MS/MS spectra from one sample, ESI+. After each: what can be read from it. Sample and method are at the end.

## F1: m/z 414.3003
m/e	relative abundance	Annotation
76.0395	999	C2H6NO2+
81.0700	581	C6H9+
93.0700	474	C7H9+
95.0853	466	C7H11+
105.0700	476	C8H9+
107.0856	543	C8H11+
109.1012	508	C8H13+
112.0757	533	C6H10NO+
119.0857	658	C9H11+
121.1013	452	C9H13+
133.1015	584	C10H13+
147.1171	583	C11H15+
158.0814	540	C7H12NO3+
161.1324	622	C12H17+
201.1636	754	C15H21+
215.1798	594	C16H23+
321.2574	642	C24H33+ loss of C2H7NO3
339.2696	761	C24H35O+ loss of C2H5NO2
What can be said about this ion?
Ion formula C26H40NO3+; adduct and structure open. Likely class: Steroids and steroid derivatives. Estimated probability 1.00. Retention 2.8 min.

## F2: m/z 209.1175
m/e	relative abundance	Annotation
79.0542	63	C6H7+
84.9598	103
97.0650	50	C6H9O+
107.0857	57	C8H11+
117.9598	219
121.0283	92	C7H5O2+ loss of C5H12O
135.0440	304	C8H7O2+ loss of C4H10O
135.9699	83
139.0389	415	C7H7O3+ loss of C5H10
149.0598	71	C9H9O2+ loss of C3H8O
153.0547	510	C8H9O3+ loss of C4H8
177.0545	37
179.0868	55
203.9388	37
209.1167	999	precursor
Best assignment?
Ion formula C12H17O3+; adduct and structure open. Estimated probability 1.00. Retention 2.9 min.

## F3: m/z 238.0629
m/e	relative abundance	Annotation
74.0604	28
102.0464	50
115.0542	43	C9H7+
137.0152	279	C8H6Cl+
140.0259	20
142.0651	363	C10H8N+ loss of C2H5ClO2
143.0730	185	C10H9N+•
155.0256	34
160.0758	46	C10H10NO+ loss of C2H3ClO
163.0307	54	C10H8Cl+ loss of C2H5NO2
165.0103	402	C9H6ClO+ loss of C3H7NO
170.0600	754	C11H8NO+ loss of CH5ClO
171.0442	23
171.0675	18
178.0419	268	C10H9ClN+ loss of C2H4O2
202.0862	101	C12H12NO2+ loss of HCl
206.0368	999	C11H9ClNO+ loss of CH4O
238.0630	474	precursor
Identity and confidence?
C12H13ClNO2+; most likely C12H12ClNO2 as [M+H]+. No structure assigned. Estimated probability 0.97. Retention 2.7 min.

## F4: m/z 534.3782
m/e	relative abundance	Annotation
70.0653	86	C4H8N+
100.0757	88	C5H10NO+
107.0853	65	C8H11+
121.0648	172	C8H9O+
145.1010	67	C11H13+
147.1168	146	C11H15+
161.1323	178	C12H17+
173.1321	81	C13H17+
178.1223	67	C11H16NO+
255.2113	82	C19H27+
281.2259	168	C21H29+
299.2368	267	C21H31O+
317.2476	92	C21H33O2+
427.3202	149	C28H43O3+
456.3468	177	C29H46NO3+ loss of C2H6O3
474.3575	999	C29H48NO4+ loss of C2H4O2
516.3674	110	C31H50NO5+ loss of H2O
534.3787	860	precursor
What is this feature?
The ion is best explained as C31H52NO6+. Retention 2.8 min.

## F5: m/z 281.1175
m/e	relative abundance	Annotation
80.0296	15
81.0701	26
83.0865	14
105.0699	73	C8H9+
107.0492	45	C7H7O+
133.0648	999	C9H9O+
149.0598	95	C9H9O2+
169.0156	17
193.9010	18
217.1010	21
235.1122	26
245.0960	62	C18H13O+ loss of 2 H2O
263.1072	153	C18H15O2+ loss of H2O
281.1172	242	precursor
What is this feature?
Ion formula C18H17O3+; adduct and structure open. Likely class: Furanoid lignans. Estimated probability 0.98. Retention 2.7 min.
Possible structures for C18H18O4 [M+H-H2O]+ (probability): 0.30 Enterolactone, O=C1OCC(Cc2cccc(O)c2)C1Cc1cccc(O)c1; 0.70 something else

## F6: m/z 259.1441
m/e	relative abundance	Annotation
94.0651	49	C6H8N+
95.0492	44	C6H7O+
122.0600	125	C7H8NO+
124.0754	29
136.1120	70	C9H14N+
138.0912	47	C8H12NO+
174.1146	38
188.1301	36
189.1021	70	C11H13N2O+ loss of C4H6O
203.1179	40	C12H15N2O+ loss of C3H4O
203.1540	61	C13H19N2+ loss of C2O2
214.1229	66	C14H16NO+ loss of CH3NO
216.1249	41
216.1395	36
230.1043	24
231.1492	783	C14H19N2O+ loss of CO
242.1176	28
259.1441	999	precursor
Annotation?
C15H19N2O2+; most likely C15H18N2O2 as [M+H]+. No structure assigned. Estimated probability 0.83. Retention 2.8 min.
Possible structures for C15H18N2O2 [M+H]+ (probability): 0.33 CCC1=C(C)C(=O)NC1=Cc1[nH]c(C=O)c(C)c1C; 0.67 something else

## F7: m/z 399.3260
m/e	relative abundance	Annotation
81.0701	189	C6H9+
93.0701	148	C7H9+
95.0855	157	C7H11+
98.0968	124
105.0701	176	C8H9+
107.0856	236	C8H11+
109.1013	268	C8H13+
119.0857	171	C9H11+
133.1013	131	C10H13+
145.1012	333	C11H13+
147.1169	172	C11H15+
157.1016	110	C12H13+
159.1166	246	C12H15+
173.1329	124	C13H17+
213.1637	138	C16H21+
227.1808	109
253.1966	115
381.3156	999	C27H41O+ loss of H2O
Annotation?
Ion formula C27H43O2+; adduct and structure open. Likely class: Steroids and steroid derivatives. Estimated probability 1.00. Retention 3.0 min.

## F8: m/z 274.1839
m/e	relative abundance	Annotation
70.0655	194	C4H8N+
81.0701	648	C6H9+
83.0856	80	C6H11+
88.0758	464	C4H10NO+
93.0700	82	C7H9+
95.0856	679	C7H11+
102.0915	163	C5H12NO+
105.0700	108	C8H9+
106.0863	255	C4H12NO2+
119.0858	176	C9H11+
121.0283	193
133.1012	131	C10H13+
135.1170	215	C10H15+
137.1326	999	C10H17+
161.1326	516	C12H17+
179.1432	423	C12H19O+ loss of C2H9NOS
256.2641	218
257.1577	204	C14H25O2S+ loss of NH3
What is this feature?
Ion formula C14H28NO2S+; adduct and structure open. Estimated probability 0.96. Retention 3.0 min.

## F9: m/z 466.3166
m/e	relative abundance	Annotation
76.0397	214	C2H6NO2+
86.0602	243
93.0700	111	C7H9+
107.0856	114	C8H11+
119.0855	104	C9H11+
133.1014	121	C10H13+
157.1012	111	C12H13+
158.0813	121	C7H12NO3+ (piece *C(C)CCC(=O)NCC(=O)O)
159.1166	139	C12H15+
171.1169	115	C13H15+
199.1485	119	C15H19+
209.1323	288	C16H17+
213.1641	152	C16H21+
227.1434	214	C16H19O+
319.2423	377	C24H31+
337.2530	559	C24H33O+
412.2849	999	C26H38NO3+ loss of 3 H2O
430.2972	158
Which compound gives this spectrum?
[M+H]+, C26H43NO6, C1CC(C(C)CCC(=O)NCC(=O)O)C2(C)C(O)CC3C(C(O)CC4CC(O)CCC43C)C12, glycocholic acid [level 2] Stereochemistry is not determined. Class: Steroids and steroid derivatives. Retention 2.9 min.

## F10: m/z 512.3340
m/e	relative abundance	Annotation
82.0652	39
83.0492	24
95.0855	24
100.0757	248	C5H10NO+
105.0698	23
107.0853	29
119.0852	22
121.0646	25
145.1010	27
147.1168	47	C11H15+
156.1023	29
159.1167	42	C12H15+
161.1325	196	C12H17+
255.2110	75	C19H27+
273.2209	89	C19H29O+
430.3316	999	C27H44NO3+ loss of C2H3NaO2
452.3133	883	C27H43NNaO3+ loss of C2H4O2
512.3344	780	precursor
Annotation?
C29H47NNaO5+; most likely C29H47NO5 as [M+Na]+. No structure assigned. Likely class: Steroids and steroid derivatives. Estimated probability 0.94. Retention 2.8 min.
Possible structures for C29H47NO5 [M+Na]+ (probability): 0.15 CC(=O)OC1CC(CO)CNC12OC1CC3C4CCC5CC(O)CCC5(C)C4CCC3(C)C1C2C (in silico); 0.06 CC(=O)OC1CCC2(C)C(CCC3C2CCC2(C)C3CC3OC4(NCC(CO)CC4O)C(C)C32)C1 (in silico); 0.79 something else

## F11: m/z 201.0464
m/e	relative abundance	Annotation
131.9742	14
155.9747	14
165.0699	405	C13H9+ loss of HCl
166.0777	999	C13H10+•
177.9561	16
183.0801	58
193.0759	28
199.0311	10
201.0464	667	precursor
What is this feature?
Ion formula C13H10Cl+; adduct and structure open. Likely class: Benzene and substituted derivatives. Estimated probability 1.00. Retention 2.7 min.

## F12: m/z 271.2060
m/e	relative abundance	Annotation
93.0698	142	C7H9+
95.0856	175	C7H11+
97.0647	363	C6H9O+
105.0699	145	C8H9+
119.0854	163	C9H11+
121.1010	122	C9H13+
135.1172	143	C10H15+
145.1011	146	C11H13+
147.1167	223	C11H15+
157.1013	146	C12H13+
159.1170	208	C12H15+
161.1329	153	C12H17+
171.1167	246	C13H15+
189.1272	128	C13H17O+ loss of C6H10
197.1327	217	C15H17+ loss of C4H10O
213.1633	294	C16H21+ loss of C3H6O
253.1951	751	C19H25+ loss of H2O
271.2054	999	precursor
Annotation?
Ion formula C19H27O+; adduct and structure open. Likely class: Steroids and steroid derivatives. Estimated probability 1.00. Retention 2.6 min.

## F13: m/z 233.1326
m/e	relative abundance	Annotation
91.0543	461	C7H7+
91.8819	15
98.1051	14
98.9478	14
105.0699	253	C8H9+
117.0699	169	C9H9+
129.0699	34	C10H9+
131.0853	15
141.0701	22	C11H9+ loss of C7H8
155.0857	83	C12H11+ loss of C6H6
178.0772	34
191.0855	164	C15H11+ loss of C3H6
203.0853	52	C16H11+ loss of C2H6
204.0942	72	C16H12+•
205.1013	119	C16H13+ loss of C2H4
218.1092	192	C17H14+•
231.1162	22
233.1326	999	precursor
What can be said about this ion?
Ion formula C18H17+; adduct and structure open. Estimated probability 1.00. Retention 2.9 min.

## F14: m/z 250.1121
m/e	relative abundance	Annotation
134.0461	99	C5H4N5+
152.0569	15
165.0229	54	C6H5N4S+ loss of C5H11N
182.0495	999	C6H8N5S+ loss of C5H8
194.0495	161	C7H8N5S+ loss of C4H8
250.1121	459	precursor
Identity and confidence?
C11H16N5S+; most likely C11H15N5S as [M+H]+. No structure assigned. Estimated probability 0.97. Retention 2.7 min.
Possible structures for C11H15N5S [M+H]+ (probability): 0.19 N-(3-methylbut-2-enyl)-2-methylsulfanyl-7H-purin-6-amine, CSc1nc(NCC=C(C)C)c2[nH]cnc2n1; 0.81 something else

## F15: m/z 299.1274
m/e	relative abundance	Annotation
79.0545	31	C6H7+
95.0490	24
105.0699	72	C8H9+
107.0492	842	C7H7O+ (piece *Cc1cccc(O)c1)
121.0646	46	C8H9O+
133.0648	999	C9H9O+
145.0648	117	C10H9O+
146.0572	49
149.0595	71	C9H9O2+
159.0802	54	C11H11O+
161.0600	23	C10H9O2+
217.1014	25	C17H13+ loss of CH6O4
235.1117	59	C17H15O+ loss of CH2O2 + H2O
245.0957	100	C18H13O+ loss of 3 H2O
248.0831	26
263.1066	212	C18H15O2+ loss of 2 H2O
281.1173	148	C18H17O3+ loss of H2O
281.1636	33
Which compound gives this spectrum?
Neutral formula C18H18O4 ([M+H]+); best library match Enterolactone, SMILES O=C1OCC(Cc2cccc(O)c2)C1Cc1cccc(O)c1. Belongs to Lignans, neolignans and related compounds > Furanoid lignans. Retention 2.7 min.

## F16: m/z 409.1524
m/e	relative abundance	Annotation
137.0148	52	C8H6Cl+
142.0650	101	C10H8N+
149.0152	82	C9H6Cl+
165.0100	119	C9H6ClO+
170.0598	263	C11H8NO+
178.0417	65	C10H9ClN+
202.0860	71
206.0367	511	C11H9ClNO+
208.0603	128	C10H10NO4+
220.0522	355	C12H11ClNO+
238.0629	999	C12H13ClNO2+
248.0475	136	C13H11ClNO2+
286.0632	61
294.0889	462	C15H17ClNO3+
334.0837	55	C17H17ClNO4+ (piece *C1=C(C(=O)OCC)C(c2ccccc2Cl)C(C(=O)OC)=C(C)N1)
360.0993	70	C19H19ClNO4+ loss of CH7NO
377.1253	115	C19H22ClN2O4+ loss of CH4O
392.1293	64
What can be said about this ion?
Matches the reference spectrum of amlodipine. Formula C20H25ClN2O5, ion [M+H]+, structure CCOC(=O)C1=C(COCCN)NC(C)=C(C(=O)OC)C1c1ccccc1Cl. Isomers are not excluded. Retention 2.7 min.

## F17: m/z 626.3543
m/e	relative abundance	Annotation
76.0395	148	C2H6NO2+
81.0701	59	C6H9+
93.0701	63	C7H9+
107.0857	60	C8H11+
109.1014	44	C8H13+
121.1013	59	C9H13+
135.1168	60	C10H15+
147.1172	52	C11H15+
149.1331	46	C11H17+
158.0813	49	C7H12NO3+
159.1171	49	C12H15+
161.1329	65	C12H17+
211.1484	64	C16H19+
215.1793	76	C16H23+
321.2560	122
339.2682	153	C24H35O+
414.3007	999	C26H40NO3+
432.3112	105	C26H42NO4+
Annotation?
C32H52NO11+; most likely C32H51NO11 as [M+H]+. No structure assigned. Likely class: Steroids and steroid derivatives. Estimated probability 0.96. Retention 2.9 min.
Possible structures for C32H51NO11 [M+H]+ (probability): 0.17 Glycochenodeoxycholic acid 3-glucuronide, CC(CCC(=O)NCC(=O)O)C1CCC2C3C(O)CC4CC(OC5OC(C(=O)O)C(O)C(O)C5O)CCC4(C)C3CCC12C; 0.12 CC(CCC(=O)NCC(=O)O)C1CCC2C3CCC4CC(OC5OC(C(=O)O)C(O)C(O)C5O)CCC4(C)C3CC(O)C12C (in silico); 0.71 something else

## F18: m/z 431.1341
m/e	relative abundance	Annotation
76.0394	32	C2H6NO2+
81.0701	24	C6H9+
95.0856	26	C7H11+
107.0854	25	C8H11+
121.0648	72	C8H9O+
131.0849	26	C10H11+
147.1166	40	C11H15+
159.1177	51	C12H15+
161.1327	131	C12H17+
162.1359	27
255.2111	63
271.2054	36
273.2209	123
274.2255	38
337.2508	26
383.2935	55
412.3211	53
431.1344	999	precursor
What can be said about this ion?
Best structure, with high confidence: amlodipine, CCOC(=O)C1=C(COCCN)NC(C)=C(C(=O)OC)C1c1ccccc1Cl (C20H25ClN2O5, [M+Na]+). Another ion of the same compound would help confirm this. Estimated probability 0.93. Retention 2.7 min.

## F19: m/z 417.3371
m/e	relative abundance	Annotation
81.0702	291	C6H9+
83.0857	223	C6H11+
93.0700	265	C7H9+
95.0857	224	C7H11+
105.0698	290	C8H9+
107.0857	285	C8H11+
109.1013	461	C8H13+
145.1011	436	C11H13+
147.1169	256	C11H15+
159.1170	323	C12H15+
161.1326	213	C12H17+
171.1168	216	C13H15+
173.1322	214	C13H17+
199.1487	239	C15H19+
227.1791	226	C17H23+
253.1956	234
381.3158	943	C27H41O+ loss of 2 H2O
399.3260	999	C27H43O2+ loss of H2O
What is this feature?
Ion formula C27H45O3+; adduct and structure open. Likely class: Steroids and steroid derivatives. Estimated probability 1.00. Retention 3.0 min.

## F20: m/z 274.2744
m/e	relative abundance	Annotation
70.0655	58
81.0701	215	C6H9+
88.0758	121
93.0701	47	C7H9+
95.0856	221	C7H11+
102.0916	45
105.0698	37
106.0863	76
119.0857	74
121.0284	66
133.1012	45
135.1169	90	C10H15+
137.1326	395	C10H17+
161.1326	189
179.1432	147
256.2637	70	C16H34NO+ loss of H2O
257.1574	83
274.2742	999	precursor
What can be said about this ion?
Ion formula C16H36NO2+; adduct and structure open. Estimated probability 1.00. Retention 2.9 min.

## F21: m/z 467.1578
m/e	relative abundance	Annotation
81.0701	106	C6H9+
86.0603	999	C4H8NO+
91.0544	65	C7H7+
95.0863	73	C7H11+
107.0856	76	C8H11+
130.8236	59
133.1010	69	C10H13+
151.0999	64	C6H16ClN2+
176.0341	93	C9H6NO3+
208.0600	77	C10H10NO4+
227.1446	60
234.1776	68
276.0432	68	C14H11ClNO3+
295.2729	65
304.0391	84
350.0775	118
435.1312	224	C21H24ClN2O6+ loss of CH4O
467.1532	85	precursor
Annotation?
C22H28ClN2O7+; most likely C22H27ClN2O7 as [M+H]+. No structure assigned. Estimated probability 0.94. Retention 3.0 min.

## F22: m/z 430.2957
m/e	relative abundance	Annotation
76.0396	454	C2H6NO2+
105.0700	184	C8H9+
107.0857	208	C8H11+
119.0856	231	C9H11+
133.1015	182	C10H13+
157.1012	175	C12H13+
158.0812	240	C7H12NO3+
159.1169	230	C12H15+
161.1326	313	C12H17+
199.1485	227	C15H19+
209.1330	510	C16H17+
213.1638	269	C16H21+
227.1434	364	C16H19O+
271.2059	252	C19H27O+
319.2421	565	C24H31+
337.2530	875	C24H33O+ loss of C2H7NO3
412.2841	999	C26H38NO3+ loss of H2O
412.3256	453
What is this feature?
Ion formula C26H40NO4+; adduct and structure open. Estimated probability 1.00. Retention 2.9 min.

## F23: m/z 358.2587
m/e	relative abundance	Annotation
81.0701	424	C6H9+
85.0285	969	C4H5O2+
95.0855	497	C7H11+
99.9365	22
103.0385	27
119.0844	28
133.1013	42	C10H13+
137.1324	311	C10H17+
144.1019	57	C7H14NO2+
145.0492	81	C6H9O4+
155.1425	183	C10H19O+
161.1325	61	C12H17+
163.8253	26
202.2153	30
299.1852	51	C16H27O5+ loss of C3H9N
358.2578	999	precursor
Annotation?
Lipid: CAR 12:1;O (C19H35NO5, [M+H]+). Only the carbons, unsaturation and extra oxygens of the chain are known. Retention 2.8 min.

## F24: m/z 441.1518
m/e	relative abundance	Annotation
81.0333	19
81.0702	15
91.0541	42	C7H7+
93.0697	29
95.0853	17
105.0696	17
107.0853	21
109.0646	30
109.1012	19
119.0491	759	C8H7O+
135.0809	68	C9H11O+
149.0959	76	C10H13O+
149.1324	16
161.1325	106	C12H17+
271.2055	104
305.0994	193	C14H18NaO6+
381.2807	14
441.1516	999	precursor
Best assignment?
C22H26NaO8+; most likely C22H26O8 as [M+Na]+. No structure assigned. Likely class: Benzene and substituted derivatives. Estimated probability 0.92. Retention 2.8 min.

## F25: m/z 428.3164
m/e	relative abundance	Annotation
105.0698	38	C8H9+
133.1019	37	C10H13+
134.0963	74	C9H12N+
136.0758	694	C8H10NO+
138.0915	167	C8H12NO+
154.1615	35
156.1026	86	C8H14NO2+
159.1167	39	C12H15+
161.1325	347	C12H17+
173.1324	49	C13H17+
255.2106	159	C19H27+
273.2204	233	C19H29O+
275.9685	35
303.1328	49
353.1565	33
357.7379	34
410.3047	345	C27H40NO2+ loss of H2O
428.3175	999	precursor
What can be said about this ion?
Ion formula C27H42NO3+; adduct and structure open. Likely class: Steroids and steroid derivatives. Estimated probability 1.00. Retention 2.6 min.

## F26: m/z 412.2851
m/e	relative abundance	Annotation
76.0396	464	C2H6NO2+
84.0810	185	C5H10N+
95.0856	177	C7H11+
105.0701	269	C8H9+
112.0757	524	C6H10NO+
119.0857	234	C9H11+
133.1012	194	C10H13+
158.0811	225	C7H12NO3+
159.1171	242	C12H15+
161.1327	225	C12H17+
183.1170	182	C14H15+
199.1481	200	C15H19+
209.1326	470	C16H17+
213.1638	279	C16H21+
227.1435	317	C16H19O+
319.2421	579	C24H31+ loss of C2H7NO3
337.2529	999	C24H33O+ loss of C2H5NO2
412.2818	590	precursor
What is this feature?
Ion formula C26H38NO3+; adduct and structure open. Possibly formed in the source. Estimated probability 0.99. Retention 2.9 min.

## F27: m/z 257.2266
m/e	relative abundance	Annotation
73.0651	71
79.0544	71	C6H7+
81.0702	180	C6H9+
83.0857	135	C6H11+
93.0698	88	C7H9+
95.0856	247	C7H11+
105.0699	94	C8H9+
109.1012	186	C8H13+
119.0860	77	C9H11+
121.1011	128	C9H13+
133.1014	76	C10H13+
135.1166	135	C10H15+
141.0547	148
147.1166	287	C11H15+
149.1325	112	C11H17+
161.1326	271	C12H17+ loss of C7H12
175.1486	151	C13H19+ loss of C6H10
257.2263	999	precursor
What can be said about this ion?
Ion formula C19H29+; adduct and structure open. Estimated probability 1.00. Retention 2.9 min.
Possible structures (probability): 0.08 Androstane-3,17-diol, CC12CCC3C(CCC4CC(O)CCC43C)C1CCC2O as [M+H-2H2O]+; 0.08 CC12CCCC1C1CC=C3CC(O)CCC3(C)C1CC2 as [M+H-H2O]+; 0.08 CC12CCCC=C1CCC1C2CCC2(C)C(O)CCC12 as [M+H-H2O]+; 0.76 something else

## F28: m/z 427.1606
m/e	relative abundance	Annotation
81.0699	77	C6H9+
85.0285	81	C4H5O2+
95.0857	74	C7H11+
123.1169	105	C9H15+
134.0962	54
136.1118	71
139.0389	53	C7H7O3+
141.0187	77	C6H5O4+
149.0958	50	C10H13O+
153.0545	79	C8H9O3+
161.1329	46	C12H17+
162.0920	50
209.1174	999	C12H17O3+
247.1317	67
251.1266	199
269.1379	64	C14H21O5+
367.1385	75	C18H23O8+ loss of C2H4O2
409.1489	72	C20H25O9+ loss of H2O
Identity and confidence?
Ion formula C20H27O10+; adduct and structure open. Estimated probability 0.98. Retention 3.0 min.

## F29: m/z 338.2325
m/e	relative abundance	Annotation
79.0544	85	C6H7+
81.0700	77	C6H9+
84.0510	35
85.0285	999	C4H5O2+
91.0543	90	C7H7+
93.0699	232	C7H9+
95.0854	41	C7H11+
107.0858	88	C8H11+
121.1094	33
133.0841	34
133.1017	48	C10H13+
135.1166	290	C10H15+
144.1018	64	C7H14NO2+
159.1168	40
297.1574	207
331.0766	44
338.2323	782	precursor
What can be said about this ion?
Ion formula C19H32NO4+; adduct and structure open. Estimated probability 1.00. Retention 2.8 min.

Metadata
Listed for the study as a whole: Homo sapiens, Solanum lycopersicum
Acquired on: Q Exactive
Preparation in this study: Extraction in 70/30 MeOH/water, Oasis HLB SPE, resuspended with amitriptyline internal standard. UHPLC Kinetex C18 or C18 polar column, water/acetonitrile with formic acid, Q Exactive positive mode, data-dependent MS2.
Material: mixture of extracts
Group: mixture percent fecal 1_fecal 2_tomato_serum: 0_25_0_75
Extract: 70/30 methanol/water, SPE
Method: C18-RTshift chromatography, positive mode, Q Exactive
Study: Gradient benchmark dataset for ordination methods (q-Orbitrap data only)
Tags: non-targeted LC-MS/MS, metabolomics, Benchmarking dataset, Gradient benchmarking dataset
